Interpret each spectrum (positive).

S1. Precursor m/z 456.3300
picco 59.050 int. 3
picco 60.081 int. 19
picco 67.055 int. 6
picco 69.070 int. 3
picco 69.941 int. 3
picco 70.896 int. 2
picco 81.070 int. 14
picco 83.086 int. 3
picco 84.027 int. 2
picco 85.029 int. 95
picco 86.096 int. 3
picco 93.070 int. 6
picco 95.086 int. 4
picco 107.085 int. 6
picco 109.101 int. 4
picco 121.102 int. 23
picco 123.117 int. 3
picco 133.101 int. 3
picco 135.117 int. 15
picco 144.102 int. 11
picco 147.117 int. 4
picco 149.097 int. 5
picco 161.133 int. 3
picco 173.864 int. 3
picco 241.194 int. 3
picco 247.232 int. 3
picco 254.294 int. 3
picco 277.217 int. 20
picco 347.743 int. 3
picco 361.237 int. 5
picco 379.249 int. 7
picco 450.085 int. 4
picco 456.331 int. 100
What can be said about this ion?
Fragments are those of a acylcarnitine. Mass fits CAR 18:2;O2, C25H45NO6, as [M+H]+. The places of the oxygens and of any double bond are not determined. tR 306 s.
Peaks: m/z 456.331 C25H46NO6+ (precursor); m/z 379.249 C22H35O5+ (loss of C3H11NO); m/z 361.237 C22H33O4+ (loss of C3H13NO2); m/z 277.217 C18H29O2+; m/z 144.102 C7H14NO2+; m/z 135.117 C10H15+; m/z 121.102 C9H13+; m/z 109.101 C8H13+; m/z 107.085 C8H11+; m/z 93.070 C7H9+; m/z 85.029 C4H5O2+; m/z 81.070 C6H9+; m/z 67.055 C5H7+; m/z 60.081 C3H10N+

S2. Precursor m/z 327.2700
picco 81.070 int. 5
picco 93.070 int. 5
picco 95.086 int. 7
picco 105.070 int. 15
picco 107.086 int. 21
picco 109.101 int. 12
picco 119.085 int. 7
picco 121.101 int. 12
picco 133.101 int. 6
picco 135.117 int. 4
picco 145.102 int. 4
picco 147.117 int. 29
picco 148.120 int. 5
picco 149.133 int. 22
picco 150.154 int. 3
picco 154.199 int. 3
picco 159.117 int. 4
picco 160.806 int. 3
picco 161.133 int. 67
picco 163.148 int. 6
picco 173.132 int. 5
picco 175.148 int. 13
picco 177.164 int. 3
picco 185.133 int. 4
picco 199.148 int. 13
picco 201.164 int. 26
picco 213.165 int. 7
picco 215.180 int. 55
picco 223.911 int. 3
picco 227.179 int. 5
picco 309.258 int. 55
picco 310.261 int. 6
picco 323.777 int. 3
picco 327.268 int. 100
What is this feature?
Composition C23H35O+; not identified further. Class: Steroids and steroid derivatives. (p = 1.00). tR 306 s.
Chance of each structure for C23H34O [M+H]+: C=C1C=CCC23CCC4C(CCC5CC(O)CCC54C)C2CCC13, p=7%; C#CC(C)C1CCC2C3CC=C4CC(O)CCC4(C)C3CCC12C, p=6%; CC1CC(O)CC2CCC3=C4CCC5CCCCC5C4=CCC3C12, p=3%; something else, p=84%
Peaks: m/z 327.268 C23H35O+ (precursor); m/z 309.258 C23H33+ (loss of H2O); m/z 227.179 C17H23+; m/z 215.180 C16H23+; m/z 213.165 C16H21+; m/z 201.164 C15H21+; m/z 199.148 C15H19+; m/z 185.133 C14H17+; m/z 177.164 C13H21+; m/z 175.148 C13H19+; m/z 173.132 C13H17+; m/z 163.148 C12H19+; m/z 161.133 C12H17+; m/z 159.117 C12H15+; m/z 149.133 C11H17+; m/z 147.117 C11H15+; m/z 145.102 C11H13+; m/z 135.117 C10H15+; m/z 133.101 C10H13+; m/z 121.101 C9H13+; m/z 119.085 C9H11+; m/z 109.101 C8H13+; m/z 107.086 C8H11+; m/z 105.070 C8H9+; m/z 95.086 C7H11+; m/z 93.070 C7H9+; m/z 81.070 C6H9+

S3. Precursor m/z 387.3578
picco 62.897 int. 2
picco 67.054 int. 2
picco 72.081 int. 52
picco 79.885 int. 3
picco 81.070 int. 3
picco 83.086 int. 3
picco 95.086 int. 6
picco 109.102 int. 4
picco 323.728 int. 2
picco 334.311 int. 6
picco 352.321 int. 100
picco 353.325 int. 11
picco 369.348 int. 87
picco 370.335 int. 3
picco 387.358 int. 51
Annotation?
Ion C22H47N2O3+, likely [M+H]+ of C22H46N2O3; structure open. (p = 0.99). tR 309 s.
Chance of each structure for C22H46N2O3 [M+H]+: CCCCCCCCC(O)C(O)CCCCCCCC(=O)NCCCCN (in silico), p=11%; something else, p=89%
Peaks: m/z 387.358 C22H47N2O3+ (precursor); m/z 369.348 C22H45N2O2+ (loss of H2O); m/z 352.321 C22H42NO2+ (loss of H2O + NH3); m/z 334.311 C22H40NO+ (loss of 2 H2O + NH3); m/z 109.102 C8H13+; m/z 95.086 C7H11+; m/z 72.081 C4H10N+

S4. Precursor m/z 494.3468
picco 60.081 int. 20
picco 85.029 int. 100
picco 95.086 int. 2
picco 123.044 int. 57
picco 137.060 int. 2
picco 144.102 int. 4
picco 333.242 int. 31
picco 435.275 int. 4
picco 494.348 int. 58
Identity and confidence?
Fragments are those of a acylcarnitine. Mass fits CAR 21:4;O2, C28H47NO6, as [M+H]+. tR 310 s.
Peaks: m/z 494.348 C28H48NO6+ (precursor); m/z 435.275 C25H39O6+ (loss of C3H9N); m/z 333.242 C21H33O3+; m/z 123.044 C7H7O2+; m/z 85.029 C4H5O2+; m/z 60.081 C3H10N+

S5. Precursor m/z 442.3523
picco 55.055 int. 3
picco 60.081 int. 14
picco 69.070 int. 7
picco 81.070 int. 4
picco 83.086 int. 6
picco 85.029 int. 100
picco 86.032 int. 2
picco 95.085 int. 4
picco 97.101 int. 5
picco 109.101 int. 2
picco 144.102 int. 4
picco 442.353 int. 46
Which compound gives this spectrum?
[M+H]+ of CAR 18:1;O, C25H47NO5 (rule-based lipid annotation). tR 311 s.
Peaks: m/z 442.353 C25H48NO5+ (precursor); m/z 97.101 C7H13+; m/z 85.029 C4H5O2+; m/z 83.086 C6H11+; m/z 81.070 C6H9+; m/z 69.070 C5H9+; m/z 60.081 C3H10N+

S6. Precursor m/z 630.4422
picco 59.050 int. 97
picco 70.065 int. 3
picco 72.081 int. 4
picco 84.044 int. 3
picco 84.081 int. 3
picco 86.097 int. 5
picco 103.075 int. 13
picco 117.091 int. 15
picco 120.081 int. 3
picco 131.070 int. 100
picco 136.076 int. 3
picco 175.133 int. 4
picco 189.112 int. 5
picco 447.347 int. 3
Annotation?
Ion C30H64NO12+, likely [M+NH4]+ of C30H60O12; structure open. (p = 0.95). tR 312 s.
Chance of each structure for C30H60O12 [M+NH4]+: CC(O)COC(C)COC(C)COC(C)COC(C)COC(C)COC(C)COC(C)COC(C)COC(C)C(=O)O (in silico), p=11%; CC(O)COC(C)COC(C)COC(C)COC(C)COC(C)COC(C)COC(C)COC(C)COCCC(=O)O, p=4%; something else, p=85%
Peaks: m/z 189.112 C9H17O4+; m/z 175.133 C9H19O3+; m/z 131.070 C6H11O3+; m/z 117.091 C6H13O2+; m/z 103.075 C5H11O2+; m/z 59.050 C3H7O+

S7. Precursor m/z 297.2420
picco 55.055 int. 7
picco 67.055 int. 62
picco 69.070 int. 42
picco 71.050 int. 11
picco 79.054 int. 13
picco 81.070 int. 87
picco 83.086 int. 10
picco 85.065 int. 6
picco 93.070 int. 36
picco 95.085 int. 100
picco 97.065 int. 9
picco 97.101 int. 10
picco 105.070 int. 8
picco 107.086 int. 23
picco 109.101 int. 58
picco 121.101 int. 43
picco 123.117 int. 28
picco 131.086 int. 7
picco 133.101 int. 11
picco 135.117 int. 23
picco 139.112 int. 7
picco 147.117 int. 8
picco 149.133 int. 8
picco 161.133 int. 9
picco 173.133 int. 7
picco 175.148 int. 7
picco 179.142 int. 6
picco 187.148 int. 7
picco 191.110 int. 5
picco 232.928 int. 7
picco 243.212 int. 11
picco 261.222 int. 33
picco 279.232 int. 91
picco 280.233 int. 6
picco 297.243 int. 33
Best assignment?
Composition C18H33O3+; not identified further. (p = 1.00). tR 314 s.
Peaks: m/z 297.243 C18H33O3+ (precursor); m/z 279.232 C18H31O2+ (loss of H2O); m/z 261.222 C18H29O+ (loss of 2 H2O); m/z 161.133 C12H17+; m/z 149.133 C11H17+; m/z 147.117 C11H15+; m/z 139.112 C9H15O+; m/z 135.117 C10H15+; m/z 133.101 C10H13+; m/z 131.086 C10H11+; m/z 123.117 C9H15+; m/z 121.101 C9H13+; m/z 109.101 C8H13+; m/z 107.086 C8H11+; m/z 105.070 C8H9+; m/z 97.101 C7H13+; m/z 97.065 C6H9O+; m/z 95.085 C7H11+; m/z 93.070 C7H9+; m/z 85.065 C5H9O+; m/z 83.086 C6H11+; m/z 81.070 C6H9+; m/z 79.054 C6H7+; m/z 71.050 C4H7O+; m/z 69.070 C5H9+; m/z 67.055 C5H7+; m/z 55.055 C4H7+

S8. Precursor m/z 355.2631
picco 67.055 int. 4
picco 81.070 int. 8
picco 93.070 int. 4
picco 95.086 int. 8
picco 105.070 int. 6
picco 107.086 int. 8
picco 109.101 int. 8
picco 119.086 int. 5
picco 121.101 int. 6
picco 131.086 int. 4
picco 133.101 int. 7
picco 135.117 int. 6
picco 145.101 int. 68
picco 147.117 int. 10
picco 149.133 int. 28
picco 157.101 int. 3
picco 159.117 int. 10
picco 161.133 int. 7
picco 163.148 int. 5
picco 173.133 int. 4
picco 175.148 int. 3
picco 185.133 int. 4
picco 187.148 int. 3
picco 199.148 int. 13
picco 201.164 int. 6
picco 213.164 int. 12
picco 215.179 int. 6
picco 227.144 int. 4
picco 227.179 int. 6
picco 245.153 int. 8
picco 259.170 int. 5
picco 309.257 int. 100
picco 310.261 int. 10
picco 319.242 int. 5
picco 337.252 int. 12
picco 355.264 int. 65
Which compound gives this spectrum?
12-Ketolithocholic acid, C24H38O4, [M+H-2H2O]+, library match (level 2). SMILES CC(CCC(=O)O)C1CCC2C3CCC4CC(O)CCC4(C)C3CC(=O)C12C Ambiguous: CC(C=CC(=O)O)C1CCC2C3CCC4CC(O)CCC4(C)C3CC(O)C12C fits too. Compound class: Lipids and lipid-like molecules > Steroids and steroid derivatives. tR 317 s.
Peaks: m/z 355.264 C24H35O2+ (precursor); m/z 337.252 C24H33O+ (loss of H2O); m/z 319.242 C24H31+ (loss of 2 H2O); m/z 309.257 C23H33+ (loss of CH2O2); m/z 259.170 C17H23O2+ (loss of C7H12); m/z 245.153 C16H21O2+; m/z 227.179 C17H23+; m/z 227.144 C16H19O+; m/z 215.179 C16H23+; m/z 213.164 C16H21+; m/z 201.164 C15H21+; m/z 199.148 C15H19+; m/z 187.148 C14H19+; m/z 185.133 C14H17+; m/z 175.148 C13H19+; m/z 173.133 C13H17+; m/z 163.148 C12H19+; m/z 161.133 C12H17+; m/z 159.117 C12H15+; m/z 157.101 C12H13+; m/z 149.133 C11H17+; m/z 147.117 C11H15+; m/z 145.101 C11H13+; m/z 135.117 C10H15+; m/z 133.101 C10H13+; m/z 131.086 C10H11+; m/z 121.101 C9H13+; m/z 119.086 C9H11+; m/z 109.101 C8H13+; m/z 107.086 C8H11+; m/z 105.070 C8H9+; m/z 95.086 C7H11+

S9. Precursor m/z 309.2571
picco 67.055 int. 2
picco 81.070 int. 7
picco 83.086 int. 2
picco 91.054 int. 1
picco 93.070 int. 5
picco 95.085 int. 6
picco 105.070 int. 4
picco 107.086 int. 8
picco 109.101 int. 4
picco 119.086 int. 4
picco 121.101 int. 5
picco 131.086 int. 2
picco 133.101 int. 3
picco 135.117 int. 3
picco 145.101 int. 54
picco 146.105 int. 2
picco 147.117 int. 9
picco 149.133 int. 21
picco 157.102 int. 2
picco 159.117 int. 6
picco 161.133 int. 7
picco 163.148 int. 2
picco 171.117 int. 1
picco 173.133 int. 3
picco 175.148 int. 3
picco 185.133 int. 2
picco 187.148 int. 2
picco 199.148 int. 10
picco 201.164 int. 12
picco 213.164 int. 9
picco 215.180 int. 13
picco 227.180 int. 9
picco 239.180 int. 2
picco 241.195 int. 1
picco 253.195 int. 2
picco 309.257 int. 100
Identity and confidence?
Composition C23H33+; not identified further. Possibly formed in the source. (p = 0.97). tR 318 s.
Peaks: m/z 309.257 C23H33+ (precursor); m/z 227.180 C17H23+ (loss of C6H10); m/z 215.180 C16H23+ (loss of C7H10); m/z 213.164 C16H21+ (loss of C7H12); m/z 201.164 C15H21+; m/z 199.148 C15H19+; m/z 187.148 C14H19+; m/z 185.133 C14H17+; m/z 175.148 C13H19+; m/z 173.133 C13H17+; m/z 163.148 C12H19+; m/z 161.133 C12H17+; m/z 159.117 C12H15+; m/z 149.133 C11H17+; m/z 147.117 C11H15+; m/z 145.101 C11H13+; m/z 135.117 C10H15+; m/z 133.101 C10H13+; m/z 131.086 C10H11+; m/z 121.101 C9H13+; m/z 119.086 C9H11+; m/z 109.101 C8H13+; m/z 107.086 C8H11+; m/z 105.070 C8H9+; m/z 95.085 C7H11+; m/z 93.070 C7H9+; m/z 81.070 C6H9+; m/z 67.055 C5H7+

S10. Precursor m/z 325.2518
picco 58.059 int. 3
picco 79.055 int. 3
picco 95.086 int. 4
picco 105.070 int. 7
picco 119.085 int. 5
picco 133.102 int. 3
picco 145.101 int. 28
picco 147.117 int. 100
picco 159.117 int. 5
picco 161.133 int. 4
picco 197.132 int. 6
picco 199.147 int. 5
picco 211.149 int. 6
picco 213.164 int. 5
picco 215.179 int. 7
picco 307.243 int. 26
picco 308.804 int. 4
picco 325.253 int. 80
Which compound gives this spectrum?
Composition C23H33O+; not identified further. (p = 0.99). tR 323 s.
Peaks: m/z 325.253 C23H33O+ (precursor); m/z 307.243 C23H31+ (loss of H2O); m/z 215.179 C16H23+; m/z 213.164 C16H21+; m/z 211.149 C16H19+; m/z 197.132 C15H17+; m/z 161.133 C12H17+; m/z 159.117 C12H15+; m/z 147.117 C11H15+; m/z 145.101 C11H13+; m/z 119.085 C9H11+; m/z 105.070 C8H9+; m/z 95.086 C7H11+

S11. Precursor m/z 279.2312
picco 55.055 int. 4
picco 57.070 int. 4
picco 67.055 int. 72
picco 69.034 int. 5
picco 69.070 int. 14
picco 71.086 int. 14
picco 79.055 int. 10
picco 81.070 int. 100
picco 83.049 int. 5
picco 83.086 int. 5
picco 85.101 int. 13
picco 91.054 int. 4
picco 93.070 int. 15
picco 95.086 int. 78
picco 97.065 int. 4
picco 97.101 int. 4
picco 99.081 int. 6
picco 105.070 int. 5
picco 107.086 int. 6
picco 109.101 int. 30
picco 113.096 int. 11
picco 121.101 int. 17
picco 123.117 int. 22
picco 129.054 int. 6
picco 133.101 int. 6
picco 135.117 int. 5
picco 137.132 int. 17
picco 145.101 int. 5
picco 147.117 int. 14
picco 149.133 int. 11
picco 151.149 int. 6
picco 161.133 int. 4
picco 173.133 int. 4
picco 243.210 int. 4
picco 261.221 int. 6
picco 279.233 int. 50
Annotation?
Composition C18H31O2+; not identified further. Class: Fatty Acyls. (p = 1.00). tR 327 s.
Peaks: m/z 279.233 C18H31O2+ (precursor); m/z 261.221 C18H29O+ (loss of H2O); m/z 151.149 C11H19+; m/z 149.133 C11H17+; m/z 147.117 C11H15+; m/z 145.101 C11H13+; m/z 137.132 C10H17+; m/z 135.117 C10H15+; m/z 133.101 C10H13+; m/z 123.117 C9H15+; m/z 121.101 C9H13+; m/z 113.096 C7H13O+; m/z 109.101 C8H13+; m/z 107.086 C8H11+; m/z 105.070 C8H9+; m/z 99.081 C6H11O+; m/z 97.065 C6H9O+; m/z 95.086 C7H11+; m/z 93.070 C7H9+; m/z 91.054 C7H7+; m/z 85.101 C6H13+; m/z 83.086 C6H11+; m/z 83.049 C5H7O+; m/z 81.070 C6H9+; m/z 79.055 C6H7+; m/z 71.086 C5H11+; m/z 69.070 C5H9+; m/z 69.034 C4H5O+; m/z 67.055 C5H7+; m/z 57.070 C4H9+; m/z 55.055 C4H7+

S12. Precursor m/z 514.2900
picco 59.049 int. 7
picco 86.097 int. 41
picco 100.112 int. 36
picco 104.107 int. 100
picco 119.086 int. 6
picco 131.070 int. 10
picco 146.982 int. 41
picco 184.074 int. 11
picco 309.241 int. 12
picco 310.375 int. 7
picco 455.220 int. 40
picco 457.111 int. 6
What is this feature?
[M+Na]+ of LPC 16:2, C24H46NO7P. (p = 0.95). tR 330 s.
Peaks: m/z 309.241 C17H34NaO3+; m/z 146.982 C2H5NaO4P+; m/z 131.070 C6H11O3+; m/z 119.086 C9H11+; m/z 104.107 C5H14NO+; m/z 100.112 C6H14N+; m/z 86.097 C5H12N+; m/z 59.049 C3H7O+

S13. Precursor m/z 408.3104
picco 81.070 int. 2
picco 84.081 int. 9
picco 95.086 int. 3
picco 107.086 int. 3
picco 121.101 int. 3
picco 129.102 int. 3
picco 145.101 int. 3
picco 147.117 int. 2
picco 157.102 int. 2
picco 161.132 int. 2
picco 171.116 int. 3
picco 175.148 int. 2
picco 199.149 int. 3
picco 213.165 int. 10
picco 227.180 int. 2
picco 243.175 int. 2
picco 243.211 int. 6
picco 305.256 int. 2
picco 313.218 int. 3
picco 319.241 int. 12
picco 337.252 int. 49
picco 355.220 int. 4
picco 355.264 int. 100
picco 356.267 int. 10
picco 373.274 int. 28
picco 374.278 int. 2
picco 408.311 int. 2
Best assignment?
Composition C24H42NO4+; not identified further. Class: Steroids and steroid derivatives. (p = 1.00). tR 341 s.
Peaks: m/z 408.311 C24H42NO4+ (precursor); m/z 373.274 C24H37O3+ (loss of H2O + NH3); m/z 355.264 C24H35O2+ (loss of 2 H2O + NH3); m/z 337.252 C24H33O+ (loss of H9NO3); m/z 243.211 C18H27+; m/z 213.165 C16H21+

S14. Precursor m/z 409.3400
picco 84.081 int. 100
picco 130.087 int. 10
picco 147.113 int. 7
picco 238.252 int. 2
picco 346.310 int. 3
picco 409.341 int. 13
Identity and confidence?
Ion C24H45N2O3+, likely [M+H]+ of C24H44N2O3; structure open. (p = 0.99). tR 350 s.
Peaks: m/z 409.341 C24H45N2O3+ (precursor); m/z 147.113 C6H15N2O2+; m/z 130.087 C6H12NO2+; m/z 84.081 C5H10N+

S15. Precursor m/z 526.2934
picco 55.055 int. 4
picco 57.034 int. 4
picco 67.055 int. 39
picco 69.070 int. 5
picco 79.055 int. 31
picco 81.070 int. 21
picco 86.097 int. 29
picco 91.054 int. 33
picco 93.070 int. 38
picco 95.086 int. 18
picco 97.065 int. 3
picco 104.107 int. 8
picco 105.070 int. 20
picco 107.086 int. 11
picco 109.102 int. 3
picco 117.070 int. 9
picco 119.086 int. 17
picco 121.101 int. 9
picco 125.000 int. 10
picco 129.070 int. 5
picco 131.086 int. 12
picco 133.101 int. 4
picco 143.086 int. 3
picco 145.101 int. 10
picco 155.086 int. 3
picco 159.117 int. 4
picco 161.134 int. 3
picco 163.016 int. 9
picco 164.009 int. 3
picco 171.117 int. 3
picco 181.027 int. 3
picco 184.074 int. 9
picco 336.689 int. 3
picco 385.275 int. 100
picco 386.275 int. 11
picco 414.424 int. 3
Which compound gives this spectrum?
Composition C27H45NO7P+; not identified further. Class: Glycerophospholipids. (p = 1.00). tR 352 s.
Peaks: m/z 385.275 C25H37O3+; m/z 184.074 C5H15NO4P+; m/z 163.016 C5H8O4P+; m/z 159.117 C12H15+; m/z 145.101 C11H13+; m/z 133.101 C10H13+; m/z 131.086 C10H11+; m/z 129.070 C10H9+; m/z 125.000 C2H6O4P+; m/z 121.101 C9H13+; m/z 119.086 C9H11+; m/z 117.070 C9H9+; m/z 107.086 C8H11+; m/z 105.070 C8H9+; m/z 104.107 C5H14NO+; m/z 95.086 C7H11+; m/z 93.070 C7H9+; m/z 91.054 C7H7+; m/z 86.097 C5H12N+; m/z 81.070 C6H9+; m/z 79.055 C6H7+; m/z 69.070 C5H9+; m/z 67.055 C5H7+; m/z 57.034 C3H5O+

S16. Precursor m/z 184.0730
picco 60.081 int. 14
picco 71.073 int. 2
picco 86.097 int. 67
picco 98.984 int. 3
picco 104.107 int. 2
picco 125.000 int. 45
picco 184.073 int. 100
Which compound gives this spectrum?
Composition C5H15NO4P+; not identified further. (p = 1.00). tR 353 s.
Peaks: m/z 184.073 C5H15NO4P+ (precursor); m/z 125.000 C2H6O4P+ (loss of C3H9N); m/z 98.984 H4O4P+ (loss of C5H11N); m/z 86.097 C5H12N+ (loss of H3PO4); m/z 60.081 C3H10N+

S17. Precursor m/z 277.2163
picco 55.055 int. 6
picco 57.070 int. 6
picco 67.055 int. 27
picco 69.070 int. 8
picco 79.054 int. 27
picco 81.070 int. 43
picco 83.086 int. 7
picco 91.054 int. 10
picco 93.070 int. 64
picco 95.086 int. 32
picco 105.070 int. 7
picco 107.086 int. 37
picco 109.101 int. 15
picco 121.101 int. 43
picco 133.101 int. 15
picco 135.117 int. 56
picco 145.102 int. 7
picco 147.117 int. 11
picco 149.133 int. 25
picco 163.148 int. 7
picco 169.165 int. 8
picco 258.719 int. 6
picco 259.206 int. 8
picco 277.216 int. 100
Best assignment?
Composition C18H29O2+; not identified further. Class: Fatty Acyls. (p = 1.00). tR 355 s.
Peaks: m/z 277.216 C18H29O2+ (precursor); m/z 259.206 C18H27O+ (loss of H2O); m/z 163.148 C12H19+; m/z 149.133 C11H17+; m/z 147.117 C11H15+; m/z 145.102 C11H13+; m/z 135.117 C10H15+; m/z 133.101 C10H13+; m/z 121.101 C9H13+; m/z 109.101 C8H13+; m/z 107.086 C8H11+; m/z 105.070 C8H9+; m/z 95.086 C7H11+; m/z 93.070 C7H9+; m/z 91.054 C7H7+; m/z 83.086 C6H11+; m/z 81.070 C6H9+; m/z 79.054 C6H7+; m/z 69.070 C5H9+; m/z 67.055 C5H7+; m/z 57.070 C4H9+; m/z 55.055 C4H7+

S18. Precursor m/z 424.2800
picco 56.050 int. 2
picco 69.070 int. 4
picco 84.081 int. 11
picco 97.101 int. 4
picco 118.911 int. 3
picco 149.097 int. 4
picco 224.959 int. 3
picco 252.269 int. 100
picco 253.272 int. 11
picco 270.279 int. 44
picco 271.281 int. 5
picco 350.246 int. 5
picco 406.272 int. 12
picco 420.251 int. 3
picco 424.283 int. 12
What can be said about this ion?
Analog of LPE O-16:1; mass difference -14.0157, -CH2. Likely C20H42NO6P, observed as [M+H]+. Probably one CH2 fewer (demethylated form or lower homolog); the site is not known. The scaffold is a hypothesis. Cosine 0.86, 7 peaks. tR 361 s.
Peaks: m/z 424.283 C20H43NO6P+ (precursor); m/z 406.272 C20H41NO5P+ (loss of H2O); m/z 270.279 C17H36NO+; m/z 252.269 C17H34N+; m/z 97.101 C7H13+; m/z 84.081 C5H10N+; m/z 69.070 C5H9+

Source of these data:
Organism: Mus musculus
Acquired on: Q Exactive
Preparation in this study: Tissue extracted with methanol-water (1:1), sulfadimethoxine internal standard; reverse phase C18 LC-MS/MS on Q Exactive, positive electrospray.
Extract: methanol-water (1:1)
Method: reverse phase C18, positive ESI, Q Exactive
Study: ABX 3D Mouse Plates 1-16
Tags: 3DMouse
